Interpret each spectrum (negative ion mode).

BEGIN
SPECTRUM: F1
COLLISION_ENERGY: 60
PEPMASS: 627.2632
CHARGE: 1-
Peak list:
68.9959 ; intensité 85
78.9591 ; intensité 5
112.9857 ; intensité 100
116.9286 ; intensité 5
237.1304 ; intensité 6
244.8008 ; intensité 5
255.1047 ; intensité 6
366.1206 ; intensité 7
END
Composition C28H44NaO14-; not identified further. This ion alone may not settle the call. It comes off at 494 s.
Annotated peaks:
  112.9857 = C2H2NaO4-
  68.9959 = CH2NaO2-

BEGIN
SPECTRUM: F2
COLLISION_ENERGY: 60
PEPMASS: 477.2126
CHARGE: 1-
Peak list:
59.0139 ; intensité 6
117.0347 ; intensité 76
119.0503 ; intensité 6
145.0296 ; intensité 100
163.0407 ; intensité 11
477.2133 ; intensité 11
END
Ion C25H33O9-, likely [M-H]- of C25H34O9; structure open. It comes off at 495 s.
Annotated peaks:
  477.2133 = precursor
  163.0407 = C9H7O3-
  145.0296 = C9H5O2-
  119.0503 = C8H7O-
  117.0347 = C8H5O-
  59.0139 = C2H3O2-

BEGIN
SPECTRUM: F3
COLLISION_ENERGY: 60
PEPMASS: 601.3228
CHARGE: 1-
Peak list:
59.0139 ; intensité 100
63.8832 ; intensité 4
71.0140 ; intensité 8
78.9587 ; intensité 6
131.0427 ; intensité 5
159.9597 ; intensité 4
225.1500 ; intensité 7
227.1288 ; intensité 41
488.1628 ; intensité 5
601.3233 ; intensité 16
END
Best ion formula, uncertain: C30H49O12-. It comes off at 498 s.
Annotated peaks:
  601.3233 = precursor
  227.1288 = C12H19O4-
  225.1500 = C13H21O3-
  71.0140 = C3H3O2-
  59.0139 = C2H3O2-

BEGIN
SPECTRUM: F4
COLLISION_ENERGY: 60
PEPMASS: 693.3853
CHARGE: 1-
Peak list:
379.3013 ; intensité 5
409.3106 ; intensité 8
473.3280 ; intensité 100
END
Composition C37H57O12-; not identified further. Class: Prenol lipids. It comes off at 502 s.
Annotated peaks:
  473.3280 = C29H45O5-
  409.3106 = C28H41O2-
  379.3013 = C27H39O-

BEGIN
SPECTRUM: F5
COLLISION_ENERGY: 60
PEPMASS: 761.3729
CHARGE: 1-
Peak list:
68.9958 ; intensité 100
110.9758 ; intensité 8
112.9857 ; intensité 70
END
Composition C38H58NaO14-; not identified further. This ion alone may not settle the call. It comes off at 502 s.
Annotated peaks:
  112.9857 = C2H2NaO4-
  68.9958 = CH2NaO2-

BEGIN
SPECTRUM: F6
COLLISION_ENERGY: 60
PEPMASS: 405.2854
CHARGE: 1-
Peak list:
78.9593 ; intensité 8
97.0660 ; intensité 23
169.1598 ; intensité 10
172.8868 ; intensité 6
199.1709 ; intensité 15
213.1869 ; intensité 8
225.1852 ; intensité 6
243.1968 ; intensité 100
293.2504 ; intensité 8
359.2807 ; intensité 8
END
Composition C21H41O7-; not identified further. It comes off at 504 s.
Annotated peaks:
  359.2807 = C20H39O5- loss of CH2O2
  243.1968 = C14H27O3-
  225.1852 = C14H25O2-
  213.1869 = C13H25O2-
  199.1709 = C12H23O2-
  169.1598 = C11H21O-
  97.0660 = C6H9O-

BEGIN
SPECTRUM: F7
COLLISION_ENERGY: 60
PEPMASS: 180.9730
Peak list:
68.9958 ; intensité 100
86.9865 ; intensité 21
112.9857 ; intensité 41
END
No confident match or formula. It comes off at 505 s.

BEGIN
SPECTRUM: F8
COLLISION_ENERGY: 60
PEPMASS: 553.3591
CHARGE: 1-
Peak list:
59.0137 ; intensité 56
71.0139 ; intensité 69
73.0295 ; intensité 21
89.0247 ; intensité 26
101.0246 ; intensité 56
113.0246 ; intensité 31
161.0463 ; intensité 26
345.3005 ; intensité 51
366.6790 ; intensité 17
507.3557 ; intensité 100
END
Composition C27H53O11-; not identified further. It comes off at 509 s.
Annotated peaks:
  507.3557 = C26H51O9- loss of CH2O2
  345.3005 = C20H41O4-
  161.0463 = C6H9O5-
  113.0246 = C5H5O3-
  101.0246 = C4H5O3-
  89.0247 = C3H5O3-
  73.0295 = C3H5O2-
  71.0139 = C3H3O2-
  59.0137 = C2H3O2-

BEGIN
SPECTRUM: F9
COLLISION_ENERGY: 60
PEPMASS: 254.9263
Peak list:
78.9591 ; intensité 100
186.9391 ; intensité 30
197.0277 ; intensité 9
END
Unassigned. It comes off at 512 s.

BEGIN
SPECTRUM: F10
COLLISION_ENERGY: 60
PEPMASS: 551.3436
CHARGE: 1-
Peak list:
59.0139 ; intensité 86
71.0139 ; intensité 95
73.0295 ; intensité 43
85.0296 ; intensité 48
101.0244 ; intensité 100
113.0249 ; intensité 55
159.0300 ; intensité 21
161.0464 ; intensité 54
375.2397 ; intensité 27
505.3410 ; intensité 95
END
Composition C27H51O11-; not identified further. It comes off at 515 s.
Annotated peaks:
  375.2397 = C19H35O7-
  161.0464 = C6H9O5-
  159.0300 = C6H7O5-
  113.0249 = C5H5O3-
  101.0244 = C4H5O3-
  85.0296 = C4H5O2-
  73.0295 = C3H5O2-
  71.0139 = C3H3O2-
  59.0139 = C2H3O2-

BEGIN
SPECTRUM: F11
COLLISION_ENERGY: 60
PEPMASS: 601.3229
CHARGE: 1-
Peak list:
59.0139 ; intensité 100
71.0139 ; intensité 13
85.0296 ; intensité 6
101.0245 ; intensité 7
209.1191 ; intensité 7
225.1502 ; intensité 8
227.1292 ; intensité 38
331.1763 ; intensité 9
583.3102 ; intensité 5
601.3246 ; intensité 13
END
Composition C30H49O12-; not identified further. It comes off at 520 s.
Annotated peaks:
  601.3246 = precursor
  331.1763 = C16H27O7-
  227.1292 = C12H19O4-
  225.1502 = C13H21O3-
  209.1191 = C12H17O3-
  101.0245 = C4H5O3-
  85.0296 = C4H5O2-
  71.0139 = C3H3O2-
  59.0139 = C2H3O2-

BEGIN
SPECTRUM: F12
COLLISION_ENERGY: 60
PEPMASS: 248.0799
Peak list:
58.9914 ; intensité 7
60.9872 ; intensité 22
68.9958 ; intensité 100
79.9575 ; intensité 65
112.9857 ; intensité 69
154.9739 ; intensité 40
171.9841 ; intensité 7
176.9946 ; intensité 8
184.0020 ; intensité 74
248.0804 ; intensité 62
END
No annotation. It comes off at 521 s.

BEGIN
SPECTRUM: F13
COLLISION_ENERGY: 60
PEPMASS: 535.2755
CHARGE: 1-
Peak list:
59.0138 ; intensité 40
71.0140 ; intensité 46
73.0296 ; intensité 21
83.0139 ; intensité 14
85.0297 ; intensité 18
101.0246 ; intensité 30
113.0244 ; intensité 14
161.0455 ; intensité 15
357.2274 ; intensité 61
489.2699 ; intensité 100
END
Composition C25H43O12-; not identified further. It comes off at 523 s.
Annotated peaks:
  489.2699 = C24H41O10- loss of CH2O2
  161.0455 = C6H9O5-
  113.0244 = C5H5O3-
  101.0246 = C4H5O3-
  85.0297 = C4H5O2-
  83.0139 = C4H3O2-
  73.0296 = C3H5O2-
  71.0140 = C3H3O2-
  59.0138 = C2H3O2-

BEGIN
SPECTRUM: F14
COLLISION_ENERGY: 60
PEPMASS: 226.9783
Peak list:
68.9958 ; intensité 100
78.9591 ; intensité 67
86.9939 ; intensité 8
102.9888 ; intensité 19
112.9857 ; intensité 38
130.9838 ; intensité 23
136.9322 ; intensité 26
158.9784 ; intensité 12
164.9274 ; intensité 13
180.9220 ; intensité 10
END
Not annotated. It comes off at 524 s.

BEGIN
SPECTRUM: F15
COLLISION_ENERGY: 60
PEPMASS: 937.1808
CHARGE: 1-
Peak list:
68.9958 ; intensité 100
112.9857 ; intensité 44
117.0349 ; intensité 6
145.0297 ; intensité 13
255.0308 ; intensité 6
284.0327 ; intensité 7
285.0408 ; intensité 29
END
Composition C45H36F3O19-; not identified further. Class: Flavonoids. This ion alone may not settle the call. It comes off at 528 s.
Annotated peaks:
  285.0408 = C15H9O6-
  145.0297 = C9H5O2-
  112.9857 = C2F3O2-
  68.9958 = CF3-

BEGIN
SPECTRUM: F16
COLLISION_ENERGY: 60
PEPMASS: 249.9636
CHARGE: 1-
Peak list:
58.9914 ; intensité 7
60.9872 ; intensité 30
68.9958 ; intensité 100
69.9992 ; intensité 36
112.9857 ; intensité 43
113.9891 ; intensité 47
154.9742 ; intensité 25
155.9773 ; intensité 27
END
Unassigned. It comes off at 529 s.

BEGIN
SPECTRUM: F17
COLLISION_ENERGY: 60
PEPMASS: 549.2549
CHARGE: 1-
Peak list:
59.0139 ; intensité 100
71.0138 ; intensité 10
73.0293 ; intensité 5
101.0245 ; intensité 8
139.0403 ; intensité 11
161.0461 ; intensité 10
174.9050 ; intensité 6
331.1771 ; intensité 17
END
Composition C25H41O13-; not identified further. It comes off at 531 s.
Annotated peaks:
  331.1771 = C16H27O7-
  161.0461 = C6H9O5-
  139.0403 = C7H7O3-
  101.0245 = C4H5O3-
  73.0293 = C3H5O2-
  71.0138 = C3H3O2-
  59.0139 = C2H3O2-

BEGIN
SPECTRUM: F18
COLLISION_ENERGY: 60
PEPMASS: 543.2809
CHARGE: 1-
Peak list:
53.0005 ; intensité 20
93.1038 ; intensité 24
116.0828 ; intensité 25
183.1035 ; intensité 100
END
Composition C27H43O11-; not identified further. It comes off at 533 s.
Annotated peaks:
  183.1035 = C10H15O3-

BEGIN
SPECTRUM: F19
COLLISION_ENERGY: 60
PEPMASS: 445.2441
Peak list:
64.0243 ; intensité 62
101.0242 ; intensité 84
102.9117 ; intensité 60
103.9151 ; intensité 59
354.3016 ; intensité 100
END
No confident match or formula. It comes off at 536 s.

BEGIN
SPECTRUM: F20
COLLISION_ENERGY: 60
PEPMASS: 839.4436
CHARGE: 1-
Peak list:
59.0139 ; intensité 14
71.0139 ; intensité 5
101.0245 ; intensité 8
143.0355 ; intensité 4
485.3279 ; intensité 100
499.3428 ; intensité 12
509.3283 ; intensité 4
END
Ion C43H67O16-, likely [M+HCOO]- of C42H66O14; structure open. It comes off at 537 s.
Chance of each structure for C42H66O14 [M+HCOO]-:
  13% CC1OC(OC2C(OC(=O)C34CCC(C)(C)C(O)C3C3=CCC5C6(C)CC(O)C(=O)C(C)(C)C6CCC5(C)C3(C)CC4)OC(CO)C(O)C2O)C(O)C(O)C1O (in silico)
  12% CC1OC(OC2C(CO)OC(OC(=O)C34CCC(C)(C)C(O)C3C3=CCC5C6(C)CC(O)C(=O)C(C)(C)C6CCC5(C)C3(C)CC4)C(O)C2O)C(O)C(O)C1O
  75% none of these
Annotated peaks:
  509.3283 = C32H45O5-
  499.3428 = C31H47O5-
  485.3279 = C30H45O5-
  143.0355 = C6H7O4-
  101.0245 = C4H5O3-
  71.0139 = C3H3O2-
  59.0139 = C2H3O2-

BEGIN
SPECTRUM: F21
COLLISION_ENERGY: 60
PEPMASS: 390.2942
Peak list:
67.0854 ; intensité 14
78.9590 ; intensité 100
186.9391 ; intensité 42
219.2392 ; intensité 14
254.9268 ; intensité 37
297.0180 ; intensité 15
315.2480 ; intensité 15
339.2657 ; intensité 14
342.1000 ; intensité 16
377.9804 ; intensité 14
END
Unknown. It comes off at 538 s.

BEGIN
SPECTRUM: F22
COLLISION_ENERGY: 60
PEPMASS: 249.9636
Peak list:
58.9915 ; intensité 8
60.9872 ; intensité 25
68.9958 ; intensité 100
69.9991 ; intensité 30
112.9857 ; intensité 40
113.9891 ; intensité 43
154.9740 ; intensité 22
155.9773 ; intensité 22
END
No confident match or formula. It comes off at 541 s.

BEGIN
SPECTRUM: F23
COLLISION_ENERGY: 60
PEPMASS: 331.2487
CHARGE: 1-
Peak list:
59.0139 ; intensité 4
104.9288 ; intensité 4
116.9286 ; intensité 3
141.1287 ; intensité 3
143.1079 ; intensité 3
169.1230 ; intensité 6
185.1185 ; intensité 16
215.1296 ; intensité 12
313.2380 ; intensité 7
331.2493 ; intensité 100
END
Ion C18H35O5-, likely [M-H]- of C18H36O5; structure open. It comes off at 541 s.
Chance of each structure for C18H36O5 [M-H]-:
  21% 10,11,12-trihydroxyoctadecanoic acid, CCCCCCC(O)C(O)C(O)CCCCCCCCC(=O)O
  7% 9,11,12-trihydroxyoctadecanoic acid, CCCCCCC(O)C(O)CC(O)CCCCCCCC(=O)O
  6% O=C(O)CCCCCCCCC(O)C(O)CCCCCCCO (in silico)
  66% none of these
Annotated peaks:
  331.2493 = precursor
  313.2380 = C18H33O4- loss of H2O
  215.1296 = C11H19O4-
  185.1185 = C10H17O3-
  169.1230 = C10H17O2-
  143.1079 = C8H15O2-
  141.1287 = C9H17O-
  59.0139 = C2H3O2-

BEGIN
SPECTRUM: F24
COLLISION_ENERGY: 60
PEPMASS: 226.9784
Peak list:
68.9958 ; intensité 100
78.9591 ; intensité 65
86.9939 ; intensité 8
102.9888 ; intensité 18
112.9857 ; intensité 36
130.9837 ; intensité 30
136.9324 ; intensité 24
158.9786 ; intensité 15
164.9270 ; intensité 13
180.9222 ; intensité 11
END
Not annotated. It comes off at 542 s.

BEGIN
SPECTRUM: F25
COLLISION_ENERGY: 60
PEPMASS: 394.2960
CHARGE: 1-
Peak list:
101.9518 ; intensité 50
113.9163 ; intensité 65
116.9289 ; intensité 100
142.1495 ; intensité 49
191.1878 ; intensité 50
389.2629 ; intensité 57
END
Unassigned. It comes off at 543 s.

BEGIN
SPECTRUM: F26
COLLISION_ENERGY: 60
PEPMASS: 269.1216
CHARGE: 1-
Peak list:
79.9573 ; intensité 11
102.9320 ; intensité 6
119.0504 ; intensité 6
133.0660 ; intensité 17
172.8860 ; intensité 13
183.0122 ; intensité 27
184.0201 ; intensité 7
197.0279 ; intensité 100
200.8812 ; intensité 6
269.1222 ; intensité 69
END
Ion C14H21O3S-, likely [M-H]- of C14H22O3S; structure open. It comes off at 547 s.
Chance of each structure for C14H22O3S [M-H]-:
  19% 4-(2,4,4-trimethylpentan-2-yl)benzenesulfonic acid, CC(C)(C)CC(C)(C)c1ccc(S(=O)(=O)O)cc1
  13% 4-(2-methylheptan-2-yl)benzenesulfonic acid, CCCCCC(C)(C)c1ccc(S(=O)(=O)O)cc1
  68% none of these
Annotated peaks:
  269.1222 = precursor
  197.0279 = C9H9O3S- loss of C5H12
  183.0122 = C8H7O3S- loss of C6H14
  133.0660 = C9H9O-
  119.0504 = C8H7O-

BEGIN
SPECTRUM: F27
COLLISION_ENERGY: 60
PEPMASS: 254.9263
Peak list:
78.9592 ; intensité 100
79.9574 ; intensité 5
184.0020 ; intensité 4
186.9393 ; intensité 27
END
No confident match or formula. It comes off at 548 s.

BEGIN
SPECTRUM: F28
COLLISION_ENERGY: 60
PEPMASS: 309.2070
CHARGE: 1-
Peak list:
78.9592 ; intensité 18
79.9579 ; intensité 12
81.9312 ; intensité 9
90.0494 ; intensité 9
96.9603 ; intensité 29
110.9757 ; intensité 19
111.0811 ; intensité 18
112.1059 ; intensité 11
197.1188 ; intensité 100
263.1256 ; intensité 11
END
Composition C18H29O4-; not identified further. It comes off at 550 s.
Annotated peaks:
  197.1188 = C11H17O3-
  111.0811 = C7H11O-

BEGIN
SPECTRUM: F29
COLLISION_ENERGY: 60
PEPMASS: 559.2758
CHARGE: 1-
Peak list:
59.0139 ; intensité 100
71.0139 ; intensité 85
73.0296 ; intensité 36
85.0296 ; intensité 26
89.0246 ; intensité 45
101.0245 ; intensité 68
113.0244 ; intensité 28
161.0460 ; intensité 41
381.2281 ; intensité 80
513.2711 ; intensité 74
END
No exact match. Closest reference: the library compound, CC1(C)C2CC=C(COC3OC(COC4OCC(O)(CO)C4O)C(O)C(O)C3O)C1C2 ([M+HCOO]- 491.2134), shifted by +68.0626 (+C5H8). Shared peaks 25, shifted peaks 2. Formula C26H42O10, [M+HCOO]-. It comes off at 551 s.
Annotated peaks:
  513.2711 = C26H41O10- loss of CH2O2
  381.2281 = C21H33O6-
  161.0460 = C6H9O5-
  113.0244 = C5H5O3-
  101.0245 = C4H5O3-
  89.0246 = C3H5O3-
  85.0296 = C4H5O2-
  73.0296 = C3H5O2-
  71.0139 = C3H3O2-
  59.0139 = C2H3O2-

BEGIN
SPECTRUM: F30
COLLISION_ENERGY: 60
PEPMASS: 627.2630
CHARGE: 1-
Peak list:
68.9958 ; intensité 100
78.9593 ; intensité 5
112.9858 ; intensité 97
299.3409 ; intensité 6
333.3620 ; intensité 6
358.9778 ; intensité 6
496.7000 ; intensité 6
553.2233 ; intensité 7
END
Composition C28H44NaO14-; not identified further. This ion alone may not settle the call. It comes off at 551 s.
Annotated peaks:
  112.9858 = C2H2NaO4-
  68.9958 = CH2NaO2-

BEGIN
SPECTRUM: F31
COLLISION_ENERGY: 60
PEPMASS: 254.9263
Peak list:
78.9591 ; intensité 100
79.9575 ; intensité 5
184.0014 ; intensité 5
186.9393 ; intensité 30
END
Unknown. It comes off at 557 s.

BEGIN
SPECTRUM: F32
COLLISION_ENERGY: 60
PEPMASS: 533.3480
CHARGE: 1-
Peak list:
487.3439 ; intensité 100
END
Composition C31H49O7-; not identified further. It comes off at 564 s.
Annotated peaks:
  487.3439 = C30H47O5- loss of CH2O2

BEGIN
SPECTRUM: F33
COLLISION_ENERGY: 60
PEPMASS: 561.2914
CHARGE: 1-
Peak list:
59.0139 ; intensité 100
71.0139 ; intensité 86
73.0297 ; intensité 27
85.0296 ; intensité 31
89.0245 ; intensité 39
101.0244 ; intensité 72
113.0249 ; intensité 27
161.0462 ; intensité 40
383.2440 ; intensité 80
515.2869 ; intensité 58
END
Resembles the [M+HCOO]- spectrum of Linalyl beta-vicianoside (C=CC(C)(CCC=C(C)C)OC1OC(COC2OCC(O)C(O)C2O)C(O)C(O)C1O, m/z 493.2291); the precursor differs by +C5H8. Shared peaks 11, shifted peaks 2. Ion C27H45O12-, neutral C26H44O10. The scaffold is a hypothesis. It comes off at 564 s.
Annotated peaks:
  515.2869 = C26H43O10- loss of CH2O2
  383.2440 = C21H35O6-
  161.0462 = C6H9O5-
  113.0249 = C5H5O3-
  101.0244 = C4H5O3-
  89.0245 = C3H5O3-
  85.0296 = C4H5O2-
  73.0297 = C3H5O2-
  71.0139 = C3H3O2-
  59.0139 = C2H3O2-

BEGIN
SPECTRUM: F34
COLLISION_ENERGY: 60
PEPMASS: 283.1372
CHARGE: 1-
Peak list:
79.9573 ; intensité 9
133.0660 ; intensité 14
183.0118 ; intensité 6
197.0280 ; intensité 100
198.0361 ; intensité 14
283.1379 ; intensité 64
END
Ion C15H23O3S-, likely [M-H]- of C15H24O3S; structure open. It comes off at 569 s.
Chance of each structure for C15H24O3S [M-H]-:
  17% CCCCCCC(C)(C)c1ccc(S(=O)(=O)O)cc1 (in silico)
  83% none of these
Annotated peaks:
  283.1379 = precursor
  198.0361 = C9H10O3S-•
  197.0280 = C9H9O3S- loss of C6H14
  183.0118 = C8H7O3S-
  133.0660 = C9H9O-

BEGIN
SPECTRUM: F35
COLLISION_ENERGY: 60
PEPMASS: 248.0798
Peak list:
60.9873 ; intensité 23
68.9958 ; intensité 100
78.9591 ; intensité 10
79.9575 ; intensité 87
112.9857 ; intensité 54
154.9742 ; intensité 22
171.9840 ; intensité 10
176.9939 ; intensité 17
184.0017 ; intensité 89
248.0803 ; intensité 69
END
Unknown. It comes off at 572 s.

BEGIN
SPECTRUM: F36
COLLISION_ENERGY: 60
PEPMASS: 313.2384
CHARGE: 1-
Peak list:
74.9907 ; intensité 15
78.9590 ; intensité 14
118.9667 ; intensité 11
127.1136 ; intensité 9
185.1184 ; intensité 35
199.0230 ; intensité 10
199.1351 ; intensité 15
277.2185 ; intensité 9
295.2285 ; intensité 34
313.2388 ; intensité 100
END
Ion C18H33O4-, likely [M-H]- of C18H34O4; structure open. It comes off at 578 s.
Chance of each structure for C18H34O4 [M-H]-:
  9% CCCCCCC1OC1C(O)CCCCCCCCC(=O)O (in silico)
  91% none of these
Annotated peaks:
  313.2388 = precursor
  295.2285 = C18H31O3- loss of H2O
  277.2185 = C18H29O2- loss of 2 H2O
  185.1184 = C10H17O3-
  127.1136 = C8H15O-

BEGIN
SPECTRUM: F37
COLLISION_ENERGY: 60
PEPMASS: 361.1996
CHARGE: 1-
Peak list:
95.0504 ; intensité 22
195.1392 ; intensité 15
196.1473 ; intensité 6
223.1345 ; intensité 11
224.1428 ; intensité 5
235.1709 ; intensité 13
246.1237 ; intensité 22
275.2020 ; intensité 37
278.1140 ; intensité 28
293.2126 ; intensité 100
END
Ion C19H30NaO5-, likely [M-H+HCOONa]- of C18H30O3; structure open. This ion alone may not settle the call. It comes off at 583 s.
Annotated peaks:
  293.2126 = C18H29O3- loss of CHNaO2
  278.1140 = C13H19NaO5-•
  275.2020 = C18H27O2- loss of CH3NaO3
  246.1237 = C13H19NaO3-•
  235.1709 = C15H23O2-
  223.1345 = C13H19O3-
  195.1392 = C12H19O2-
  95.0504 = C6H7O-

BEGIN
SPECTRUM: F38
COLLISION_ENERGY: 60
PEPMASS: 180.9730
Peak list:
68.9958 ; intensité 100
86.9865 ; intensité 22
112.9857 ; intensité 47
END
Not annotated. It comes off at 585 s.

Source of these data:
Species: Quercus ilex
Mass spectrometer: Thermo Q Exactive Orbitrap
This injection: material: leaf; treatment: combined stress (P. cinnamomi inoculation plus drought); method: negative mode; time: day 12; chromatography: Reversed phase; ACQUITY UPLC BEH C18 (100 x 2.1mm,1.7um)
Study: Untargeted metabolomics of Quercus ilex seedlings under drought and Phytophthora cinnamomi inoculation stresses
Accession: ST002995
